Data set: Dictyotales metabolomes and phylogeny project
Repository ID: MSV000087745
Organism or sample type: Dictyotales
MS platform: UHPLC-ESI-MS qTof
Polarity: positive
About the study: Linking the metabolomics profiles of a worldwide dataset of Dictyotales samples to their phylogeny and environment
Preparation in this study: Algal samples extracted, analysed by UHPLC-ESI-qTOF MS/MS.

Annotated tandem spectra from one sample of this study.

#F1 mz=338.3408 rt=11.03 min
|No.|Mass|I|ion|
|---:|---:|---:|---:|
|1|57.0700|35|C4H9+|
|2|69.0701|32|C5H9+|
|3|81.0694|34|C6H9+|
|4|83.0854|66|C6H11+|
|5|95.0853|46|C7H11+|
|6|97.0649|21|C6H9O+|
|7|97.1011|74|C7H13+|
|8|100.0755|42|C5H10NO+|
|9|109.1006|46|C8H13+|
|10|111.1175|35|C8H15+|
|11|114.0916|31|C6H12NO+|
|12|121.1008|24|C9H13+|
|13|135.1173|22|C10H15+|
|14|139.1109|23|C9H15O+|
|15|149.1320|27|C11H17+|
|16|303.3021|22|C22H39+ (loss of H2O + NH3)|
|17|321.3141|45|C22H41O+ (loss of NH3)|
|18|338.3404|100|precursor|
-> Composition C22H44NO+; not identified further. Confidence 0.98.

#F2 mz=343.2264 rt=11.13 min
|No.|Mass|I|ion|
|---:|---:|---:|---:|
|1|81.0696|58|C6H9+|
|2|93.0696|79|C7H9+|
|3|105.0699|58|C8H9+|
|4|107.0853|100|C8H11+|
|5|119.0853|23|C9H11+|
|6|133.1008|64|C10H13+|
|7|135.0802|32|C9H11O+|
|8|135.1168|70|C10H15+|
|9|143.0853|22|C11H11+|
|10|145.1029|31||
|11|147.1174|24|C11H15+|
|12|157.1008|34|C12H13+|
|13|159.1161|59|C12H15+|
|14|185.1302|24||
|15|187.1495|23||
|16|209.1329|26|C16H17+|
|17|265.1951|47|C20H25+ (loss of C2H6O3)|
|18|283.2048|88|C20H27O+ (loss of C2H4O2)|
-> Composition C22H31O3+; not identified further. Confidence 1.00.

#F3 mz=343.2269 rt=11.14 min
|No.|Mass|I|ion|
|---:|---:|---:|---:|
|1|81.0696|69|C6H9+|
|2|93.0701|65|C7H9+|
|3|95.0493|29|C6H7O+|
|4|95.0858|30|C7H11+|
|5|105.0696|61|C8H9+|
|6|107.0856|100|C8H11+|
|7|119.0853|47|C9H11+|
|8|131.0844|28|C10H11+|
|9|133.1005|59|C10H13+|
|10|135.0799|27|C9H11O+|
|11|135.1170|85|C10H15+|
|12|145.1003|58|C11H13+|
|13|147.1179|32|C11H15+|
|14|149.0960|38|C10H13O+|
|15|159.1162|44|C12H15+|
|16|187.1465|27|C14H19+|
|17|265.1934|41|C20H25+ (loss of C2H6O3)|
|18|283.2046|92|C20H27O+ (loss of C2H4O2)|
-> Composition C22H31O3+; not identified further. Confidence 1.00.

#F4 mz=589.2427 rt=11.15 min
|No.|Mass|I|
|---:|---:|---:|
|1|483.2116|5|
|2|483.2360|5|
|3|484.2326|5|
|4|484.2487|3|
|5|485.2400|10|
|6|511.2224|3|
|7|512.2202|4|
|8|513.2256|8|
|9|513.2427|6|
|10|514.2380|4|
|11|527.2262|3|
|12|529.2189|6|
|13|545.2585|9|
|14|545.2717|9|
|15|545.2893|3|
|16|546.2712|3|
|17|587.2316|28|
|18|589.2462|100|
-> No annotation.

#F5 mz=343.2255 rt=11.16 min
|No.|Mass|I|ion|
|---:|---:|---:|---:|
|1|81.0698|63|C6H9+|
|2|91.0536|28|C7H7+|
|3|93.0696|90|C7H9+|
|4|95.0487|28|C6H7O+|
|5|95.0851|26|C7H11+|
|6|105.0694|55|C8H9+|
|7|107.0848|100|C8H11+|
|8|119.0852|39|C9H11+|
|9|121.1003|27|C9H13+|
|10|131.0848|28|C10H11+|
|11|133.1006|47|C10H13+|
|12|135.0801|29|C9H11O+|
|13|135.1162|70|C10H15+|
|14|145.1013|48|C11H13+|
|15|147.1158|35|C11H15+|
|16|159.1158|41|C12H15+|
|17|265.1945|39|C20H25+ (loss of C2H6O3)|
|18|283.2052|99|C20H27O+ (loss of C2H4O2)|
-> Composition C22H31O3+; not identified further. Confidence 1.00.

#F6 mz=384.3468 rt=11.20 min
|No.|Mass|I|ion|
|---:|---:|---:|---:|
|1|57.0708|7|C4H9+|
|2|81.0692|9|C6H9+|
|3|83.0853|13|C6H11+|
|4|93.0700|8|C7H9+|
|5|95.0849|7|C7H11+|
|6|97.1021|15|C7H13+|
|7|107.0841|7||
|8|109.1014|9|C8H13+|
|9|111.0814|7|C7H11O+|
|10|111.1170|12|C8H15+|
|11|114.0912|7|C6H12NO+|
|12|121.0999|8|C9H13+|
|13|135.1171|10|C10H15+|
|14|149.1362|7||
|15|321.3163|22|C22H41O+ (loss of CH5NO2)|
|16|338.3412|100|C22H44NO+ (loss of CH2O2)|
|17|339.3427|21||
|18|339.3564|15||
-> Likely formula C23H45NO3 ([M+H]+, ion C23H46NO3+). Confidence 0.99.

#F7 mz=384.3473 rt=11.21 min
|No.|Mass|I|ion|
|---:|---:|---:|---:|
|1|81.0692|7|C6H9+|
|2|83.0851|10|C6H11+|
|3|95.0855|10|C7H11+|
|4|97.1006|24|C7H13+|
|5|107.0855|5|C8H11+|
|6|109.1004|7|C8H13+|
|7|111.0799|6|C7H11O+|
|8|111.1185|6||
|9|114.0922|6|C6H12NO+|
|10|121.1016|5|C9H13+|
|11|125.0954|5|C8H13O+|
|12|128.1072|6|C7H14NO+|
|13|135.1151|7||
|14|303.3016|7||
|15|321.3147|15|C22H41O+ (loss of CH5NO2)|
|16|322.3148|5||
|17|338.3411|100|C22H44NO+ (loss of CH2O2)|
|18|339.3436|19||
-> Likely formula C23H45NO3 ([M+H]+, ion C23H46NO3+). Confidence 0.98.

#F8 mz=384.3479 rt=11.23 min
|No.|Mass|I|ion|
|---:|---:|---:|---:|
|1|57.0697|10|C4H9+|
|2|83.0849|14|C6H11+|
|3|93.0689|7|C7H9+|
|4|95.0851|13|C7H11+|
|5|97.0643|9|C6H9O+|
|6|97.1008|12|C7H13+|
|7|100.0758|8|C5H10NO+|
|8|107.0844|7|C8H11+|
|9|109.1007|8|C8H13+|
|10|111.0817|6||
|11|111.1165|9|C8H15+|
|12|114.0906|7|C6H12NO+|
|13|121.1006|10|C9H13+|
|14|125.0985|6||
|15|303.3041|7|C22H39+ (loss of CH7NO3)|
|16|321.3154|20|C22H41O+ (loss of CH5NO2)|
|17|338.3402|100|C22H44NO+ (loss of CH2O2)|
|18|339.3421|26||
-> Likely formula C23H45NO3 ([M+H]+, ion C23H46NO3+). Confidence 0.97.

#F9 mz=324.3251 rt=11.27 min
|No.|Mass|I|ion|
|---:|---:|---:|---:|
|1|69.0690|2|C5H9+|
|2|81.0701|3|C6H9+|
|3|82.0649|7|C5H8N+|
|4|84.0789|3||
|5|93.0703|2|C7H9+|
|6|95.0749|2||
|7|95.0852|3|C7H11+|
|8|96.0809|7|C6H10N+|
|9|97.0628|2||
|10|97.0881|6||
|11|100.0753|7|C5H10NO+|
|12|108.0803|2|C7H10N+|
|13|110.0970|16|C7H12N+|
|14|111.1070|2||
|15|149.1390|2||
|16|265.2007|2||
|17|282.3223|3||
|18|324.3245|100|precursor|
-> Ion formula probably C21H42NO+. Confidence 0.65.

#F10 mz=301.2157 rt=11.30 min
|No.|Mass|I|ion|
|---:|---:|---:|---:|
|1|81.0692|63|C6H9+|
|2|91.0547|59|C7H7+|
|3|93.0689|46|C7H9+|
|4|95.0853|45|C7H11+|
|5|105.0704|80|C8H9+|
|6|107.0853|87|C8H11+|
|7|119.0844|71|C9H11+|
|8|121.1059|49||
|9|135.1182|42||
|10|147.1167|44|C11H15+|
|11|151.1126|36|C10H15O+|
|12|157.1021|65|C12H13+|
|13|159.1154|93||
|14|159.1237|37||
|15|177.1232|53||
|16|187.1481|52|C14H19+|
|17|215.1394|48||
|18|283.2060|100|C20H27O+ (loss of H2O)|
-> Composition C20H29O2+; not identified further. Confidence 1.00.

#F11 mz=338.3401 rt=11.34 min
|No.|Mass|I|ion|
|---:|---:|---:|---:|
|1|55.0550|38|C4H7+|
|2|83.0847|63|C6H11+|
|3|93.0700|58|C7H9+|
|4|95.0857|100|C7H11+|
|5|97.1002|73|C7H13+|
|6|110.1007|31||
|7|111.0816|31|C7H11O+|
|8|111.1155|47|C8H15+|
|9|114.0908|61|C6H12NO+|
|10|123.1157|30|C9H15+|
|11|135.1202|34||
|12|139.1134|30||
|13|142.1224|36|C8H16NO+|
|14|153.1676|33||
|15|163.1506|36||
|16|319.3164|36||
|17|321.3114|42||
|18|338.3390|53|precursor|
-> Composition C22H44NO+; not identified further. Possibly formed in the source. Confidence 0.99.

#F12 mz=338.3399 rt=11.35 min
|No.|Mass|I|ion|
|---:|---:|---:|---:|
|1|81.0699|66|C6H9+|
|2|83.0860|77|C6H11+|
|3|86.0621|51||
|4|93.0709|44|C7H9+|
|5|95.0856|73|C7H11+|
|6|97.1023|92|C7H13+|
|7|100.0772|57||
|8|107.0865|68|C8H11+|
|9|109.1029|52||
|10|111.0809|60|C7H11O+|
|11|111.1165|40|C8H15+|
|12|114.0952|45||
|13|121.1008|44|C9H13+|
|14|125.0944|45||
|15|135.1162|100|C10H15+|
|16|191.1750|42||
|17|303.3158|39||
|18|338.3368|84||
-> Composition C22H44NO+; not identified further. Possibly formed in the source. Confidence 1.00.

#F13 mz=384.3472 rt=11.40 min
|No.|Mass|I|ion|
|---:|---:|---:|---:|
|1|83.0858|11|C6H11+|
|2|86.0625|6||
|3|93.0690|12|C7H9+|
|4|95.0850|13|C7H11+|
|5|97.0642|11|C6H9O+|
|6|97.1004|22|C7H13+|
|7|100.0755|6|C5H10NO+|
|8|107.0853|8|C8H11+|
|9|109.1065|10||
|10|111.1169|8|C8H15+|
|11|114.0922|11|C6H12NO+|
|12|128.1076|6|C7H14NO+|
|13|135.1191|6||
|14|142.1214|6|C8H16NO+|
|15|303.3088|13||
|16|321.3178|19||
|17|338.3414|100|C22H44NO+ (loss of CH2O2)|
|18|339.3449|31||
-> Likely formula C23H45NO3 ([M+H]+, ion C23H46NO3+). Confidence 0.99.

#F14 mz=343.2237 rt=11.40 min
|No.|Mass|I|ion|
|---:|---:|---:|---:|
|1|81.0696|77|C6H9+|
|2|93.0695|85|C7H9+|
|3|105.0695|52|C8H9+|
|4|107.0855|74|C8H11+|
|5|119.0853|41|C9H11+|
|6|121.1021|59|C9H13+|
|7|133.1015|62|C10H13+|
|8|135.0864|40||
|9|135.1156|100|C10H15+|
|10|145.1002|78|C11H13+|
|11|147.1159|39|C11H15+|
|12|157.1015|36|C12H13+|
|13|159.1155|40|C12H15+|
|14|169.0991|36||
|15|187.1480|37|C14H19+|
|16|255.2112|40|C19H27+ (loss of C3H4O3)|
|17|265.1913|45||
|18|283.2029|90||
-> Composition C22H31O3+; not identified further. Confidence 1.00.

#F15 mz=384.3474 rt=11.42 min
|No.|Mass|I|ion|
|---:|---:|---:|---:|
|1|81.0693|13|C6H9+|
|2|86.0600|8|C4H8NO+|
|3|95.0856|20|C7H11+|
|4|97.1006|25|C7H13+|
|5|107.0846|10|C8H11+|
|6|109.1012|12|C8H13+|
|7|111.0799|10|C7H11O+|
|8|111.1160|13|C8H15+|
|9|114.0898|9||
|10|121.1013|8|C9H13+|
|11|128.1071|9|C7H14NO+|
|12|135.1158|10|C10H15+|
|13|303.3044|9|C22H39+ (loss of CH7NO3)|
|14|321.3155|24|C22H41O+ (loss of CH5NO2)|
|15|321.3296|16||
|16|338.3431|100|C22H44NO+ (loss of CH2O2)|
|17|339.3461|22||
|18|340.3575|9|C22H46NO+ (loss of CO2)|
-> Likely formula C23H45NO3 ([M+H]+, ion C23H46NO3+). Confidence 0.96.

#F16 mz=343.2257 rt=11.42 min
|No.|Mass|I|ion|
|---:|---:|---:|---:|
|1|81.0698|71|C6H9+|
|2|93.0701|54|C7H9+|
|3|105.0694|70|C8H9+|
|4|107.0850|100|C8H11+|
|5|119.0848|54|C9H11+|
|6|133.1009|61|C10H13+|
|7|135.1170|100|C10H15+|
|8|135.1238|80||
|9|145.1012|61|C11H13+|
|10|147.1187|37||
|11|149.0972|59|C10H13O+|
|12|157.0999|48|C12H13+|
|13|159.1155|70||
|14|227.1467|40||
|15|255.2108|46|C19H27+ (loss of C3H4O3)|
|16|255.2203|46||
|17|265.1945|54|C20H25+ (loss of C2H6O3)|
|18|283.2035|75|C20H27O+ (loss of C2H4O2)|
-> Composition C22H31O3+; not identified further. Confidence 1.00.

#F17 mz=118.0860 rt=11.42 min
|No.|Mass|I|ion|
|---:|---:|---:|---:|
|1|55.0546|23|C4H7+ (loss of CH5NO2)|
|2|55.0839|21||
|3|58.0419|21||
|4|58.0645|100|C3H8N+ (loss of C2H4O2)|
|5|59.0682|11||
|6|59.0730|9||
|7|60.0441|72|C2H6NO+ (loss of C3H6O)|
|8|68.0252|9||
|9|72.0462|10||
|10|72.0803|17|C4H10N+ (loss of CH2O2)|
|11|79.0594|29||
|12|81.0338|16||
|13|91.0547|33||
|14|98.9966|10||
|15|103.0491|11||
|16|109.9760|9||
|17|110.0595|11||
|18|118.0867|52|precursor|
-> Composition C5H12NO2+; not identified further. Confidence 0.98.

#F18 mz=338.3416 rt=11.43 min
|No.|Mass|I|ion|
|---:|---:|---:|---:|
|1|55.0540|33|C4H7+|
|2|57.0697|51|C4H9+|
|3|69.0697|34|C5H9+|
|4|71.0852|17|C5H11+|
|5|81.0695|25|C6H9+|
|6|83.0852|46|C6H11+|
|7|95.0852|31|C7H11+|
|8|97.0651|19|C6H9O+|
|9|97.1009|49|C7H13+|
|10|100.0753|25|C5H10NO+|
|11|109.1013|20|C8H13+|
|12|111.1172|23|C8H15+|
|13|114.0907|28|C6H12NO+|
|14|121.1006|20|C9H13+|
|15|135.1165|23|C10H15+|
|16|303.3049|28|C22H39+ (loss of H2O + NH3)|
|17|321.3149|32|C22H41O+ (loss of NH3)|
|18|338.3408|100|precursor|
-> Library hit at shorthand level: FA 22:1 amide | C22H43NO | [M+H]+. Double-bond position and branching are not determined. May be an in-source fragment of F13.

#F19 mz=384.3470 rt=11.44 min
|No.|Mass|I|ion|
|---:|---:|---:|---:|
|1|83.0861|25|C6H11+|
|2|95.0865|9|C7H11+|
|3|97.0649|10|C6H9O+|
|4|97.1015|22|C7H13+|
|5|100.0751|9|C5H10NO+|
|6|109.1006|10|C8H13+|
|7|111.0791|8||
|8|111.1185|11||
|9|114.0913|9|C6H12NO+|
|10|123.1152|8||
|11|125.1339|9||
|12|240.2350|8||
|13|254.2225|8||
|14|303.3042|9|C22H39+ (loss of CH7NO3)|
|15|321.3108|18||
|16|321.3273|14||
|17|338.3419|100|C22H44NO+ (loss of CH2O2)|
|18|339.3441|29||
-> Likely formula C23H45NO3 ([M+H]+, ion C23H46NO3+). Confidence 0.95.

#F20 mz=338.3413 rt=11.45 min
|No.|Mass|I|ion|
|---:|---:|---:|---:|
|1|55.0540|59|C4H7+|
|2|57.0697|74|C4H9+|
|3|67.0540|18|C5H7+|
|4|69.0696|61|C5H9+|
|5|71.0854|25|C5H11+|
|6|81.0700|23|C6H9+|
|7|83.0853|45|C6H11+|
|8|95.0856|24|C7H11+|
|9|97.0650|13|C6H9O+|
|10|97.1011|35|C7H13+|
|11|100.0754|17|C5H10NO+|
|12|109.1010|16|C8H13+|
|13|111.1169|16|C8H15+|
|14|114.0919|14|C6H12NO+|
|15|135.1170|14|C10H15+|
|16|303.3045|22|C22H39+ (loss of H2O + NH3)|
|17|321.3148|36|C22H41O+ (loss of NH3)|
|18|338.3409|100|precursor|
-> Composition C22H44NO+; not identified further. Possibly formed in the source. Confidence 1.00.

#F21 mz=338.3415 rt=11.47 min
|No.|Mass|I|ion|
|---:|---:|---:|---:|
|1|55.0541|64|C4H7+|
|2|57.0697|71|C4H9+|
|3|67.0541|17|C5H7+|
|4|69.0697|71|C5H9+|
|5|71.0853|32|C5H11+|
|6|81.0699|27|C6H9+|
|7|83.0854|53|C6H11+|
|8|95.0855|25|C7H11+|
|9|97.0651|14|C6H9O+|
|10|97.1013|36|C7H13+|
|11|100.0760|17|C5H10NO+|
|12|109.1015|14|C8H13+|
|13|111.1169|14|C8H15+|
|14|114.0918|14|C6H12NO+|
|15|121.1012|11|C9H13+|
|16|303.3041|24|C22H39+ (loss of H2O + NH3)|
|17|321.3149|33|C22H41O+ (loss of NH3)|
|18|338.3415|100|precursor|
-> Composition C22H44NO+; not identified further. Confidence 1.00.

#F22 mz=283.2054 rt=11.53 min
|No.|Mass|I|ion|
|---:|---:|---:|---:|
|1|81.0686|52|C6H9+|
|2|91.0549|26|C7H7+|
|3|93.0705|100|C7H9+|
|4|97.1014|28|C7H13+|
|5|105.0699|39|C8H9+|
|6|107.0874|88||
|7|119.0864|37|C9H11+|
|8|121.1002|25|C9H13+|
|9|135.1161|40|C10H15+|
|10|145.1078|44||
|11|149.0972|30|C10H13O+|
|12|157.1011|41|C12H13+|
|13|158.1101|23||
|14|159.1160|42|C12H15+|
|15|171.1180|30|C13H15+|
|16|247.2503|35||
|17|265.1934|25|C20H25+ (loss of H2O)|
|18|283.2062|60|precursor|
-> Composition C20H27O+; not identified further. Confidence 1.00.
Possible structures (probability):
3,4-didehydroretinal, CC(C=CC=C(C)C=CC1=C(C)C=CCC1(C)C)=CC=O as [M+H]+, p=0.13
11-cis-3-hydroxyretinal, CC(C=CC=C(C)C=CC1=C(C)CC(O)CC1(C)C)=CC=O as [M+H-H2O]+, p=0.06
3,7,11,15-tetramethylhexadeca-2,4,6,8,10,12,14-heptaenal, CC(C)=CC=CC(C)=CC=CC(C)=CC=CC(C)=CC=O as [M+H]+, p=0.04
3,7,11,15-tetramethylhexadeca-2,4,6,8,10,14-hexaenoic acid, CC(C)=CCCC(C)=CC=CC(C)=CC=CC(C)=CC(=O)O as [M+H-H2O]+, p=0.03
something else, p=0.74

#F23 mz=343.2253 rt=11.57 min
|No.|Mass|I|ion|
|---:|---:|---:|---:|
|1|81.0698|29|C6H9+|
|2|91.0541|24|C7H7+|
|3|93.0697|87|C7H9+|
|4|105.0702|56|C8H9+|
|5|107.0856|100|C8H11+|
|6|119.0854|30|C9H11+|
|7|121.1011|27|C9H13+|
|8|133.1014|39|C10H13+|
|9|135.0796|24|C9H11O+|
|10|135.1166|86|C10H15+|
|11|145.1003|40|C11H13+|
|12|147.1156|40|C11H15+|
|13|157.1003|27|C12H13+|
|14|159.1171|42|C12H15+|
|15|187.1462|27||
|16|255.2112|25|C19H27+ (loss of C3H4O3)|
|17|265.1950|31|C20H25+ (loss of C2H6O3)|
|18|283.2051|56|C20H27O+ (loss of C2H4O2)|
-> Composition C22H31O3+; not identified further. Confidence 1.00.

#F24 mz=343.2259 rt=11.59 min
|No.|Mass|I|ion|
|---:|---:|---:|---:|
|1|81.0693|29|C6H9+|
|2|91.0540|23|C7H7+|
|3|93.0693|100|C7H9+|
|4|95.0848|23|C7H11+|
|5|105.0699|51|C8H9+|
|6|107.0851|92|C8H11+|
|7|119.0851|36|C9H11+|
|8|131.0856|21|C10H11+|
|9|133.0999|51|C10H13+|
|10|135.1165|85|C10H15+|
|11|145.1003|47|C11H13+|
|12|147.1184|20||
|13|149.0952|24|C10H13O+|
|14|159.1161|57|C12H15+|
|15|187.1466|25|C14H19+|
|16|255.2094|27|C19H27+ (loss of C3H4O3)|
|17|265.1936|45|C20H25+ (loss of C2H6O3)|
|18|283.2037|61|C20H27O+ (loss of C2H4O2)|
-> Composition C22H31O3+; not identified further. Confidence 1.00.

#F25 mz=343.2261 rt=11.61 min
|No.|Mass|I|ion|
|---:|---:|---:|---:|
|1|81.0698|42|C6H9+|
|2|91.0533|20|C7H7+|
|3|93.0693|79|C7H9+|
|4|105.0698|60|C8H9+|
|5|107.0851|100|C8H11+|
|6|119.0852|32|C9H11+|
|7|121.1006|22|C9H13+|
|8|131.0838|22||
|9|133.1010|48|C10H13+|
|10|135.1166|68|C10H15+|
|11|145.1002|34|C11H13+|
|12|149.0976|17||
|13|159.1164|50|C12H15+|
|14|187.1471|21|C14H19+|
|15|209.1308|26|C16H17+|
|16|255.2096|20|C19H27+ (loss of C3H4O3)|
|17|265.1927|34||
|18|283.2066|53|C20H27O+ (loss of C2H4O2)|
-> Composition C22H31O3+; not identified further. Confidence 1.00.

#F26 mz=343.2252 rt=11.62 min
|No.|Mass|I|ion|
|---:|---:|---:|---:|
|1|81.0692|48|C6H9+|
|2|91.0539|33|C7H7+|
|3|93.0695|90|C7H9+|
|4|95.0854|24|C7H11+|
|5|105.0697|70|C8H9+|
|6|107.0853|100|C8H11+|
|7|119.0847|39|C9H11+|
|8|121.1014|23|C9H13+|
|9|131.0850|31|C10H11+|
|10|133.1008|58|C10H13+|
|11|135.0792|24|C9H11O+|
|12|135.1161|90|C10H15+|
|13|145.1017|40|C11H13+|
|14|147.1181|29||
|15|159.1158|50|C12H15+|
|16|187.1484|40|C14H19+|
|17|265.1976|37||
|18|283.2050|65|C20H27O+ (loss of C2H4O2)|
-> Composition C22H31O3+; not identified further. Confidence 1.00.

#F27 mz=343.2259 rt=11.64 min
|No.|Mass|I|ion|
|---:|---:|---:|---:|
|1|81.0696|55|C6H9+|
|2|91.0543|28|C7H7+|
|3|93.0701|93|C7H9+|
|4|105.0694|42|C8H9+|
|5|107.0857|92|C8H11+|
|6|119.0852|39|C9H11+|
|7|121.1006|33|C9H13+|
|8|133.1004|70|C10H13+|
|9|135.1165|100|C10H15+|
|10|145.1007|42|C11H13+|
|11|147.1156|31|C11H15+|
|12|159.1168|66|C12H15+|
|13|169.1004|30|C13H13+|
|14|187.1489|35|C14H19+|
|15|209.1319|28|C16H17+|
|16|255.2104|34|C19H27+ (loss of C3H4O3)|
|17|265.1953|53|C20H25+ (loss of C2H6O3)|
|18|283.2041|81|C20H27O+ (loss of C2H4O2)|
-> Composition C22H31O3+; not identified further. Confidence 1.00.

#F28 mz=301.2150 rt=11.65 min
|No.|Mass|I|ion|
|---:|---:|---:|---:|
|1|67.0540|20|C5H7+|
|2|81.0706|100|C6H9+|
|3|91.0541|56|C7H7+|
|4|95.0855|31|C7H11+|
|5|105.0698|48|C8H9+|
|6|107.0862|27|C8H11+|
|7|109.0996|34||
|8|109.1051|26||
|9|119.0845|70|C9H11+|
|10|131.0866|35|C10H11+|
|11|133.1011|24|C10H13+|
|12|145.1034|31||
|13|147.0809|27|C10H11O+|
|14|149.1007|29||
|15|163.1141|22||
|16|173.1301|33||
|17|255.2235|21||
|18|265.1959|34|C20H25+ (loss of 2 H2O)|
-> Composition C20H29O2+; not identified further. Confidence 1.00.

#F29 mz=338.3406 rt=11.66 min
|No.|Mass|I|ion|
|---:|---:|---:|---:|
|1|57.0698|41|C4H9+|
|2|83.0851|71|C6H11+|
|3|95.0851|37|C7H11+|
|4|97.0653|27|C6H9O+|
|5|97.1015|74|C7H13+|
|6|100.0754|30|C5H10NO+|
|7|109.1008|30|C8H13+|
|8|111.1178|45|C8H15+|
|9|114.0916|35|C6H12NO+|
|10|121.1009|33|C9H13+|
|11|123.1155|26|C9H15+|
|12|125.0959|27|C8H13O+|
|13|135.1152|36||
|14|149.1313|31|C11H17+|
|15|303.3044|40|C22H39+ (loss of H2O + NH3)|
|16|303.3158|27||
|17|321.3109|36||
|18|338.3415|100|precursor|
-> Composition C22H44NO+; not identified further. Possibly formed in the source. Confidence 1.00.
